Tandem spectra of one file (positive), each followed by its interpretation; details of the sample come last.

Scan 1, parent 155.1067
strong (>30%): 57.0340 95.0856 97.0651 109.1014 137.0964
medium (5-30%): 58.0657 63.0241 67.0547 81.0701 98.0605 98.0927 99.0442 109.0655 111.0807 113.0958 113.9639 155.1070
Composition C9H15O2+; not identified further. Confidence 1.00. Eluted at 3.8 min.
Peaks: 155.1070 = precursor; 137.0964 = C9H13O+; 113.0958 = C7H13O+; 111.0807 = C7H11O+; 109.1014 = C8H13+; 109.0655 = C7H9O+; 99.0442 = C5H7O2+; 97.0651 = C6H9O+; 95.0856 = C7H11+; 81.0701 = C6H9+; 67.0547 = C5H7+; 57.0340 = C3H5O+

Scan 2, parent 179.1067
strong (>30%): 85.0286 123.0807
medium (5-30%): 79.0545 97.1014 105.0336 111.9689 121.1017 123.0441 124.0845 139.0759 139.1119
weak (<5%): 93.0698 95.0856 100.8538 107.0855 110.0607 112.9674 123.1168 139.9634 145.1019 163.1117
Composition C11H15O2+; not identified further. Confidence 1.00. Eluted at 4.0 min.
Possible structures for C11H14O2 [M+H]+ (probability): tert-Butyl benzoate, CC(C)(C)OC(=O)c1ccccc1 0.07; prop-2-ynyl 5,5-dimethylcyclopentene-1-carboxylate, C#CCOC(=O)C1=CCCC1(C)C 0.04; not listed 0.89
Peaks: 139.0759 = C8H11O2+; 123.0807 = C8H11O+; 123.0441 = C7H7O2+; 121.1017 = C9H13+; 105.0336 = C7H5O+; 97.1014 = C7H13+; 85.0286 = C4H5O2+; 79.0545 = C6H7+

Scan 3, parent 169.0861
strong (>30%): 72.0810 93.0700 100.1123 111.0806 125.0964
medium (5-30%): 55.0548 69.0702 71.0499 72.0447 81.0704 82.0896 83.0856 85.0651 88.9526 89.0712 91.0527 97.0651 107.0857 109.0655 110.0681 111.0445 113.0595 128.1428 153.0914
Composition C9H13O3+; not identified further. Confidence 1.00. Eluted at 3.8 min.
Peaks: 125.0964 = C8H13O+; 113.0595 = C6H9O2+; 111.0806 = C7H11O+; 111.0445 = C6H7O2+; 109.0655 = C7H9O+; 107.0857 = C8H11+; 97.0651 = C6H9O+; 93.0700 = C7H9+; 85.0651 = C5H9O+; 83.0856 = C6H11+; 81.0704 = C6H9+; 71.0499 = C4H7O+; 69.0702 = C5H9+; 55.0548 = C4H7+

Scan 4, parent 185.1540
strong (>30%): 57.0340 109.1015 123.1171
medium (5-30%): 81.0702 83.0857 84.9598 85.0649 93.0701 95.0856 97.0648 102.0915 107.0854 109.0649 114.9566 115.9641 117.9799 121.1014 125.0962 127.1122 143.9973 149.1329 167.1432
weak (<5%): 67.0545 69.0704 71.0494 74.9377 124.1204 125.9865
C11H21O2+; most likely C11H20O2 as [M+H]+. No structure assigned. Confidence 0.97. Eluted at 4.1 min.
Possible structures for C11H20O2 [M+H]+ (probability): undecane-2,9-dione, CCC(=O)CCCCCCC(C)=O 0.10; CCC(=O)C1(C)CC(O)CC1(C)C 0.04; not listed 0.86
Peaks: 167.1432 = C11H19O+; 149.1329 = C11H17+; 127.1122 = C8H15O+; 125.0962 = C8H13O+; 123.1171 = C9H15+; 121.1014 = C9H13+; 109.1015 = C8H13+; 107.0854 = C8H11+; 97.0648 = C6H9O+; 95.0856 = C7H11+; 93.0701 = C7H9+; 85.0649 = C5H9O+; 83.0857 = C6H11+; 81.0702 = C6H9+; 69.0704 = C5H9+; 57.0340 = C3H5O+

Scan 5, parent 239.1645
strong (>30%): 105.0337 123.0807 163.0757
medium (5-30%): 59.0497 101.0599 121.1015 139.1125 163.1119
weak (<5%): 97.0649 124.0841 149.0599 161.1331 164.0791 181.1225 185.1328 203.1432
C14H23O3+; most likely C14H22O3 as [M+H]+. No structure assigned. Confidence 0.92. Eluted at 3.9 min.
Possible structures for C14H22O3 [M+H]+ (probability): 2-[(3S,4R)-4-methyl-2-oxo-3-(3-oxobutyl)cyclohexyl]propanal, CC(=O)CCC1C(=O)C(C(C)C=O)CCC1C 0.11; CC(=O)CC=C=C1C(C)(C)CC(O)CC1(C)O 0.03; not listed 0.86
Peaks: 163.1119 = C11H15O+; 139.1125 = C9H15O+; 123.0807 = C8H11O+; 121.1015 = C9H13+; 105.0337 = C7H5O+; 101.0599 = C5H9O2+; 59.0497 = C3H7O+

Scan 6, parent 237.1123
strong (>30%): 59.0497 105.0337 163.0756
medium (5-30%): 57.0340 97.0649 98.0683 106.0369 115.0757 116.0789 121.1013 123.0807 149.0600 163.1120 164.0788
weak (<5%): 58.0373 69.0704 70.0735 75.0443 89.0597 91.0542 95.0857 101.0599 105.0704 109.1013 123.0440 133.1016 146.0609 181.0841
C13H17O4+; most likely C13H16O4 as [M+H]+. No structure assigned. Likely class: Benzene and substituted derivatives. Confidence 0.95. Eluted at 4.2 min.
Peaks: 163.1120 = C11H15O+; 163.0756 = C10H11O2+; 149.0600 = C9H9O2+; 123.0807 = C8H11O+; 121.1013 = C9H13+; 115.0757 = C6H11O2+; 105.0337 = C7H5O+; 101.0599 = C5H9O2+; 97.0649 = C6H9O+; 89.0597 = C4H9O2+; 69.0704 = C5H9+; 59.0497 = C3H7O+; 57.0340 = C3H5O+

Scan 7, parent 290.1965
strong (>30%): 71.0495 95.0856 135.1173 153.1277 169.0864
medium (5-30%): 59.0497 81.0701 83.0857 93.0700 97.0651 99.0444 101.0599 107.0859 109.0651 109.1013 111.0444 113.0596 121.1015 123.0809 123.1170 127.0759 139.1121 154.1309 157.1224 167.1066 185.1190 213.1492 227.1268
C14H28NO5+; most likely C14H24O5 as [M+NH4]+. No structure assigned. Confidence 0.90. Eluted at 4.3 min.
Peaks: 213.1492 = C12H21O3+; 157.1224 = C9H17O2+; 153.1277 = C10H17O+; 139.1121 = C9H15O+; 135.1173 = C10H15+; 127.0759 = C7H11O2+; 123.1170 = C9H15+; 123.0809 = C8H11O+; 121.1015 = C9H13+; 113.0596 = C6H9O2+; 111.0444 = C6H7O2+; 109.1013 = C8H13+; 109.0651 = C7H9O+; 107.0859 = C8H11+; 101.0599 = C5H9O2+; 99.0444 = C5H7O2+; 97.0651 = C6H9O+; 95.0856 = C7H11+; 93.0700 = C7H9+; 83.0857 = C6H11+; 81.0701 = C6H9+; 71.0495 = C4H7O+; 59.0497 = C3H7O+

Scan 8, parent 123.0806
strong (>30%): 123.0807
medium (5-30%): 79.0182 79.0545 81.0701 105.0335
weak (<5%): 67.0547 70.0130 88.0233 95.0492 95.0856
C8H11O+; most likely C8H10O as [M+H]+. No structure assigned. Confidence 0.95. Eluted at 4.0 min.
Possible structures for C8H10O [M+H]+ (probability): 4-Ethylphenol, CCc1ccc(O)cc1 0.04; 1-Phenylethanol, CC(O)c1ccccc1 0.04; 2-Ethylphenol, CCc1ccccc1O 0.04; 2-Methylbenzyl alcohol, Cc1ccccc1CO 0.03; not listed 0.85
Peaks: 123.0807 = precursor; 95.0856 = C7H11+; 95.0492 = C6H7O+; 81.0701 = C6H9+; 79.0545 = C6H7+; 79.0182 = C5H3O+; 67.0547 = C5H7+

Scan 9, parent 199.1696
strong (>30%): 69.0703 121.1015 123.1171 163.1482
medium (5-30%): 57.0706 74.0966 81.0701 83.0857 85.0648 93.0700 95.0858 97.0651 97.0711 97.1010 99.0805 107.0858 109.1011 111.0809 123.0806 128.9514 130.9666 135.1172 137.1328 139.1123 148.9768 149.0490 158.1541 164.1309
C12H23O2+; most likely C12H22O2 as [M+H]+. No structure assigned. Confidence 1.00. Eluted at 4.4 min.
Peaks: 163.1482 = C12H19+; 139.1123 = C9H15O+; 137.1328 = C10H17+; 135.1172 = C10H15+; 123.1171 = C9H15+; 121.1015 = C9H13+; 111.0809 = C7H11O+; 109.1011 = C8H13+; 107.0858 = C8H11+; 99.0805 = C6H11O+; 97.1010 = C7H13+; 97.0651 = C6H9O+; 95.0858 = C7H11+; 93.0700 = C7H9+; 85.0648 = C5H9O+; 83.0857 = C6H11+; 81.0701 = C6H9+; 69.0703 = C5H9+; 57.0706 = C4H9+

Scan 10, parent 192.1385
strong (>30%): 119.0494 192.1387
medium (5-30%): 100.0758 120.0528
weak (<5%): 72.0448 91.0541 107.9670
Composition C12H18NO+; not identified further. Likely class: Benzene and substituted derivatives. Confidence 1.00. Eluted at 4.1 min.
Peaks: 192.1387 = precursor; 119.0494 = C8H7O+; 100.0758 = C5H10NO+

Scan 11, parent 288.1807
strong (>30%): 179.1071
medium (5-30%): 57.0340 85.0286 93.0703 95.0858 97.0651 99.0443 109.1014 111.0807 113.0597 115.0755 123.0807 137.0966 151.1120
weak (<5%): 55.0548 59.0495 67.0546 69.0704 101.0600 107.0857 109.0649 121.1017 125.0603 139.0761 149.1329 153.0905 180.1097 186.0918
C14H26NO5+; most likely C14H22O5 as [M+NH4]+. No structure assigned. Confidence 0.98. Eluted at 4.0 min.
Peaks: 179.1071 = C11H15O2+; 153.0905 = C9H13O2+; 151.1120 = C10H15O+; 137.0966 = C9H13O+; 123.0807 = C8H11O+; 115.0755 = C6H11O2+; 113.0597 = C6H9O2+; 111.0807 = C7H11O+; 109.1014 = C8H13+; 107.0857 = C8H11+; 99.0443 = C5H7O2+; 97.0651 = C6H9O+; 95.0858 = C7H11+; 93.0703 = C7H9+; 85.0286 = C4H5O2+; 57.0340 = C3H5O+

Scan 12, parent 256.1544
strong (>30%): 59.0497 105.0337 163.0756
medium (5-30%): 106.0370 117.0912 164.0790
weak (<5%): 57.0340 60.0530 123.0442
C13H22NO4+; most likely C13H18O4 as [M+NH4]+. No structure assigned. Confidence 0.99. Eluted at 4.0 min.
Possible structures for C13H18O4 [M+NH4]+ (probability): 1-(2-hydroxypropoxy)propan-2-yl benzoate, CC(O)COCC(C)OC(=O)c1ccccc1 0.13; 1-(1-hydroxypropan-2-yloxy)propan-2-yl benzoate, CC(CO)OCC(C)OC(=O)c1ccccc1 0.10; 2-(2-hydroxypropoxy)propyl benzoate, CC(O)COC(C)COC(=O)c1ccccc1 0.04; 2-(1-hydroxypropan-2-yloxy)propyl benzoate, CC(CO)OC(C)COC(=O)c1ccccc1 0.03; not listed 0.70
Peaks: 163.0756 = C10H11O2+; 117.0912 = C6H13O2+; 105.0337 = C7H5O+; 59.0497 = C3H7O+; 57.0340 = C3H5O+

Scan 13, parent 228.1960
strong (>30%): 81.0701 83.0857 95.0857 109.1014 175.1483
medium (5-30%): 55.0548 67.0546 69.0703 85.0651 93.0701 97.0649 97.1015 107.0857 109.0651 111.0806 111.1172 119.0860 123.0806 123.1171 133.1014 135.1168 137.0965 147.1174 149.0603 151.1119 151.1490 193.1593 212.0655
Composition C13H26NO2+; not identified further. Likely class: Fatty Acyls. Confidence 1.00. Eluted at 4.3 min.
Peaks: 193.1593 = C13H21O+; 175.1483 = C13H19+; 151.1490 = C11H19+; 151.1119 = C10H15O+; 147.1174 = C11H15+; 135.1168 = C10H15+; 133.1014 = C10H13+; 123.1171 = C9H15+; 123.0806 = C8H11O+; 119.0860 = C9H11+; 111.1172 = C8H15+; 111.0806 = C7H11O+; 109.1014 = C8H13+; 109.0651 = C7H9O+; 107.0857 = C8H11+; 97.1015 = C7H13+; 97.0649 = C6H9O+; 95.0857 = C7H11+; 93.0701 = C7H9+; 85.0651 = C5H9O+; 83.0857 = C6H11+; 81.0701 = C6H9+; 69.0703 = C5H9+; 67.0546 = C5H7+; 55.0548 = C4H7+

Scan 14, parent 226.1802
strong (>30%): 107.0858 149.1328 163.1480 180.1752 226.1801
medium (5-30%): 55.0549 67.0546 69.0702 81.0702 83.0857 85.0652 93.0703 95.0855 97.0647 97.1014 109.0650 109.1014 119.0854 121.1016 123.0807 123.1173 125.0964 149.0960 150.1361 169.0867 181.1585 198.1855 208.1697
Composition C13H24NO2+; not identified further. Confidence 0.98. Eluted at 3.9 min.
Peaks: 226.1801 = precursor; 208.1697 = C13H22NO+; 198.1855 = C12H24NO+; 181.1585 = C12H21O+; 180.1752 = C12H22N+; 163.1480 = C12H19+; 149.1328 = C11H17+; 149.0960 = C10H13O+; 125.0964 = C8H13O+; 123.1173 = C9H15+; 123.0807 = C8H11O+; 121.1016 = C9H13+; 119.0854 = C9H11+; 109.1014 = C8H13+; 109.0650 = C7H9O+; 107.0858 = C8H11+; 97.1014 = C7H13+; 97.0647 = C6H9O+; 95.0855 = C7H11+; 93.0703 = C7H9+; 85.0652 = C5H9O+; 83.0857 = C6H11+; 81.0702 = C6H9+; 69.0702 = C5H9+; 67.0546 = C5H7+; 55.0549 = C4H7+

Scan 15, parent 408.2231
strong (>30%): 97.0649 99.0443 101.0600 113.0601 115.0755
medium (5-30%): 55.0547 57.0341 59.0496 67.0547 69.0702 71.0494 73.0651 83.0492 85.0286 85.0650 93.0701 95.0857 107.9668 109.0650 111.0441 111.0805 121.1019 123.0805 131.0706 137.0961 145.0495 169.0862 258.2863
C18H34NO9+; most likely C18H30O9 as [M+NH4]+. No structure assigned. Confidence 0.98. Eluted at 3.8 min.
Peaks: 169.0862 = C9H13O3+; 145.0495 = C6H9O4+; 137.0961 = C9H13O+; 131.0706 = C6H11O3+; 123.0805 = C8H11O+; 121.1019 = C9H13+; 115.0755 = C6H11O2+; 113.0601 = C6H9O2+; 111.0805 = C7H11O+; 111.0441 = C6H7O2+; 109.0650 = C7H9O+; 101.0600 = C5H9O2+; 99.0443 = C5H7O2+; 97.0649 = C6H9O+; 95.0857 = C7H11+; 93.0701 = C7H9+; 85.0650 = C5H9O+; 85.0286 = C4H5O2+; 83.0492 = C5H7O+; 73.0651 = C4H9O+; 71.0494 = C4H7O+; 69.0702 = C5H9+; 67.0547 = C5H7+; 59.0496 = C3H7O+; 57.0341 = C3H5O+; 55.0547 = C4H7+

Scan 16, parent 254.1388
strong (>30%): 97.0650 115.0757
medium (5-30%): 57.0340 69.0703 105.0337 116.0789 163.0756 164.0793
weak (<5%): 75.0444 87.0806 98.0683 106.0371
C13H20NO4+; most likely C13H16O4 as [M+NH4]+. No structure assigned. Likely class: Benzene and substituted derivatives. Confidence 0.97. Eluted at 4.2 min.
Peaks: 163.0756 = C10H11O2+; 115.0757 = C6H11O2+; 105.0337 = C7H5O+; 97.0650 = C6H9O+; 87.0806 = C5H11O+; 69.0703 = C5H9+; 57.0340 = C3H5O+

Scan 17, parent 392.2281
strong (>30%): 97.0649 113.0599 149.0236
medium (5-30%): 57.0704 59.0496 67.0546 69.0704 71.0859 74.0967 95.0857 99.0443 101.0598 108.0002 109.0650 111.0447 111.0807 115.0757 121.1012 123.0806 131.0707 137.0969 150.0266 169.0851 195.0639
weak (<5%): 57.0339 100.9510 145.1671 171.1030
C18H34NO8+; most likely C18H30O8 as [M+NH4]+. No structure assigned. Confidence 0.96. Eluted at 3.8 min.
Peaks: 149.0236 = C8H5O3+; 137.0969 = C9H13O+; 131.0707 = C6H11O3+; 123.0806 = C8H11O+; 121.1012 = C9H13+; 115.0757 = C6H11O2+; 113.0599 = C6H9O2+; 111.0807 = C7H11O+; 111.0447 = C6H7O2+; 109.0650 = C7H9O+; 101.0598 = C5H9O2+; 99.0443 = C5H7O2+; 97.0649 = C6H9O+; 95.0857 = C7H11+; 71.0859 = C5H11+; 69.0704 = C5H9+; 67.0546 = C5H7+; 59.0496 = C3H7O+; 57.0704 = C4H9+; 57.0339 = C3H5O+

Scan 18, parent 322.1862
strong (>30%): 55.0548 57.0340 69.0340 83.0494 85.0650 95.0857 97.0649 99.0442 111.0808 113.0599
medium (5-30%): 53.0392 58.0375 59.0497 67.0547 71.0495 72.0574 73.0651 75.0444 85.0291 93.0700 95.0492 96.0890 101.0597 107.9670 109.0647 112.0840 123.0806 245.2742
C14H28NO7+; most likely C14H24O7 as [M+NH4]+. No structure assigned. Confidence 0.96. Eluted at 3.9 min.
Possible structures for C14H24O7 [M+NH4]+ (probability): OCC(COCC1CO1)(COCC1CO1)COCC1CO1 0.07; 1,2,4-tris(oxiran-2-ylmethoxy)pentan-3-ol, CC(OCC1CO1)C(O)C(COCC1CO1)OCC1CO1 0.03; not listed 0.90
Peaks: 123.0806 = C8H11O+; 113.0599 = C6H9O2+; 111.0808 = C7H11O+; 109.0647 = C7H9O+; 101.0597 = C5H9O2+; 99.0442 = C5H7O2+; 97.0649 = C6H9O+; 95.0857 = C7H11+; 95.0492 = C6H7O+; 93.0700 = C7H9+; 85.0650 = C5H9O+; 85.0291 = C4H5O2+; 83.0494 = C5H7O+; 75.0444 = C3H7O2+; 73.0651 = C4H9O+; 71.0495 = C4H7O+; 69.0340 = C4H5O+; 67.0547 = C5H7+; 59.0497 = C3H7O+; 57.0340 = C3H5O+; 55.0548 = C4H7+; 53.0392 = C4H5+

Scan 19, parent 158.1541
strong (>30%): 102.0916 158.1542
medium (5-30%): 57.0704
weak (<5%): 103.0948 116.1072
C9H20NO+; most likely C9H19NO as [M+H]+. No structure assigned. Confidence 0.98. Eluted at 4.3 min.
Peaks: 158.1542 = precursor; 102.0916 = C5H12NO+; 57.0704 = C4H9+

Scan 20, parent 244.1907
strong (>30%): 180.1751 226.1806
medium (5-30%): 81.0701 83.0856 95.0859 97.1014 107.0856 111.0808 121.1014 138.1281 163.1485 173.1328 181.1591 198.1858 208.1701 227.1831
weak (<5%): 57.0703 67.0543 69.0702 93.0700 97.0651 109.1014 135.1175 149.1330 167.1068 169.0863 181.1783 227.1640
C13H26NO3+; most likely C13H25NO3 as [M+H]+. No structure assigned. Likely class: Fatty Acyls. Confidence 0.98. Eluted at 3.9 min.
Possible structures for C13H25NO3 [M+H]+ (probability): 13-amino-13-oxotridecanoic acid, NC(=O)CCCCCCCCCCCC(=O)O (in silico) 0.21; not listed 0.79
Peaks: 226.1806 = C13H24NO2+; 208.1701 = C13H22NO+; 198.1858 = C12H24NO+; 181.1591 = C12H21O+; 180.1751 = C12H22N+; 173.1328 = C13H17+; 163.1485 = C12H19+; 138.1281 = C9H16N+; 121.1014 = C9H13+; 111.0808 = C7H11O+; 107.0856 = C8H11+; 97.1014 = C7H13+; 95.0859 = C7H11+; 83.0856 = C6H11+; 81.0701 = C6H9+

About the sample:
Organism: Homo sapiens
Acquired on: Q Exactive
Material: tooth crown (enamel and dentin)
Method: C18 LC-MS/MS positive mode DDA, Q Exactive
Treatment: hydrogen peroxide bleaching
Study: phase 3 300 human teeth samples
